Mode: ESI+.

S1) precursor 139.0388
56.9655:4.90 | 65.0393:13.00 (C5H5+ (C2H2O3 lost)) | 68.9977:2.20 | 93.0339:6.40 (C6H5O+ (CH2O2 lost)) | 98.9757:14.60 | 111.0442:9.00 (C6H7O2+ (CO lost)) | 116.9860:10.60 | 121.0284:100.00 (C7H5O2+ (H2O lost)) | 122.0318:2.90 | 134.9963:4.30 | 139.0388:21.00 (C7H7O3+ precursor)
ID: Ion C7H7O3+, likely [M+H]+ of C7H6O3; structure open. Estimated probability 0.73. Collision energy 27.5.
Chance of each structure for C7H6O3 [M+H]+: 6% 3,6-dihydroxycyclohepta-2,4,6-trien-1-one, O=c1cc(O)ccc(O)c1; 5% 2-ethenyl-3-hydroxypyran-4-one, C=Cc1occc(=O)c1O; 4% Cc1occc(=O)c1C=O (in silico); 85% none of these

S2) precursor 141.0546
53.0394:10.40 (C4H5+ (C3H4O3 lost)) | 55.0551:5.20 (C4H7+ (C3H2O3 lost)) | 67.0186:6.70 (C4H3O+ (C3H6O2 lost)) | 68.9978:1.90 | 71.0499:8.00 (C4H7O+ (C3H2O2 lost)) | 81.0341:16.60 (C5H5O+ (C2H4O2 lost)) | 85.0653:9.40 (C5H9O+ (C2O2 lost)) | 95.0496:6.70 (C6H7O+ (CH2O2 lost)) | 99.0446:2.10 (C5H7O2+ (C2H2O lost)) | 109.0288:5.60 (C6H5O2+ (CH4O lost)) | 113.0600:19.20 (C6H9O2+ (CO lost)) | 123.0442:6.10 (C7H7O2+ (H2O lost)) | 127.0391:1.70 (C6H7O3+ (CH2 lost)) | 141.0545:100.00 (C7H9O3+ precursor)
ID: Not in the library, but it fragments like patulin (O=C1C=C2C(=CCOC2O)O1) offset by -13.9793 = +H2 -O. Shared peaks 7, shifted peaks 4. Formula C7H8O3, [M+H]+. The link is tentative. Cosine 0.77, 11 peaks. Collision energy 27.5.

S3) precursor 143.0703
59.0499:5.30 (C3H7O+ (C4H4O2 lost)) | 65.0393:8.30 (C5H5+ (C2H6O3 lost)) | 67.0550:16.50 (C5H7+ (C2H4O3 lost)) | 68.9978:3.70 | 69.0342:11.80 (C4H5O+ (C3H6O2 lost)) | 79.0549:3.50 | 82.0419:14.60 | 83.0497:10.10 (C5H7O+ (C2H4O2 lost)) | 93.0340:3.60 | 97.0652:70.80 (C6H9O+ (CH2O2 lost)) | 115.0546:3.40 | 119.0191:6.20 | 125.0598:100.00 (C7H9O2+ (H2O lost)) | 143.0702:13.10 (C7H11O3+ precursor)
ID: The ion is C7H11O3+. Estimated probability 1.00. Collision energy 27.5.

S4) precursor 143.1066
55.0551:18.01 (C4H7+ (C4H8O2 lost)) | 57.0707:18.20 (C4H9+ (C4H6O2 lost)) | 67.0550:10.40 (C5H7+ (C3H8O2 lost)) | 71.0499:100.00 (C4H7O+ (C4H8O lost)) | 73.0655:13.10 (C4H9O+ (C4H6O lost)) | 83.0498:12.70 (C5H7O+ (C3H8O lost)) | 83.0860:8.30 (C6H11+ (C2H4O2 lost)) | 85.0653:45.00 (C5H9O+ (C3H6O lost)) | 97.1014:9.20 (C7H13+ (CH2O2 lost)) | 107.0858:31.10 (C8H11+ (2 H2O lost)) | 120.9791:8.90 | 125.0963:14.50 (C8H13O+ (H2O lost)) | 138.9891:5.90 | 139.0183:5.80
ID: Ion C8H15O2+, likely [M+H]+ of C8H14O2; structure open. Estimated probability 0.87. Collision energy 27.5.

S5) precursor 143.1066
55.0550:24.19 (C4H7+ (C4H8O2 lost)) | 57.0707:18.99 (C4H9+ (C4H6O2 lost)) | 67.0549:13.20 (C5H7+ (C3H8O2 lost)) | 69.0342:11.80 (C4H5O+ (C4H10O lost)) | 71.0498:100.00 (C4H7O+ (C4H8O lost)) | 73.0654:11.90 (C4H9O+ (C4H6O lost)) | 83.0499:12.60 (C5H7O+ (C3H8O lost)) | 85.0653:41.41 (C5H9O+ (C3H6O lost)) | 97.1015:11.80 (C7H13+ (CH2O2 lost)) | 98.0603:11.40 | 107.0858:29.10 (C8H11+ (2 H2O lost)) | 119.0190:21.80 | 125.0962:14.50 (C8H13O+ (H2O lost)) | 139.0180:11.80
ID: Ion C8H15O2+, likely [M+H]+ of C8H14O2; structure open. Estimated probability 0.84. Collision energy 27.5.

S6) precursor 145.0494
55.0187:14.10 (C3H3O+ (C3H6O3 lost)) | 57.0343:18.40 (C3H5O+ (C3H4O3 lost)) | 60.0564:8.60 | 69.0342:63.72 (C4H5O+ (C2H4O3 lost)) | 81.0341:7.20 (C5H5O+ (CH2O2 + H2O lost)) | 82.0657:32.10 | 85.0289:100.00 (C4H5O2+ (C2H4O2 lost)) | 86.0605:29.71 | 87.0446:33.50 (C4H7O2+ (C2H2O2 lost)) | 97.0288:21.80 (C5H5O2+ (CH4O2 lost)) | 99.0444:21.59 (C5H7O2+ (CH2O2 lost)) | 100.0760:63.09 | 121.0165:5.90 | 127.0390:8.20 (C6H7O3+ (H2O lost))
ID: The ion is C6H9O4+. Estimated probability 1.00. Collision energy 27.5.

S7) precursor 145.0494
55.0187:14.40 (C3H3O+ (C3H6O3 lost)) | 57.0343:17.70 (C3H5O+ (C3H4O3 lost)) | 60.0817:6.10 | 69.0342:64.21 (C4H5O+ (C2H4O3 lost)) | 81.0340:6.90 (C5H5O+ (CH2O2 + H2O lost)) | 82.0657:40.80 | 85.0289:100.00 (C4H5O2+ (C2H4O2 lost)) | 86.0606:10.40 | 87.0445:27.59 (C4H7O2+ (C2H2O2 lost)) | 97.0288:19.90 (C5H5O2+ (CH4O2 lost)) | 99.0444:29.39 (C5H7O2+ (CH2O2 lost)) | 100.0760:88.82 | 127.0389:9.60 (C6H7O3+ (H2O lost)) | 128.0496:13.79
ID: The ion is C6H9O4+. Estimated probability 1.00. Collision energy 27.5.

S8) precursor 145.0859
57.0343:47.00 (C3H5O+ (C4H8O2 lost)) | 57.0707:44.31 (C4H9+ (C3H4O3 lost)) | 67.0549:35.40 (C5H7+ (C2H6O3 lost)) | 69.0342:100.00 (C4H5O+ (C3H8O2 lost)) | 71.0498:25.61 (C4H7O+ (C3H6O2 lost)) | 81.0704:10.70 (C6H9+ (CH2O2 + H2O lost)) | 82.0656:10.70 | 85.0289:29.81 (C4H5O2+ (C3H8O lost)) | 89.0390:49.71 | 95.0496:16.50 (C6H7O+ (CH6O2 lost)) | 100.0760:27.91 | 101.0600:28.49 (C5H9O2+ (C2H4O lost)) | 117.0336:21.59 | 118.0653:15.70
ID: The ion is C7H13O3+. Estimated probability 0.99. Collision energy 27.5.

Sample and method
Study organism: Clematis chinensis
Acquired on: Q Exactive
Title: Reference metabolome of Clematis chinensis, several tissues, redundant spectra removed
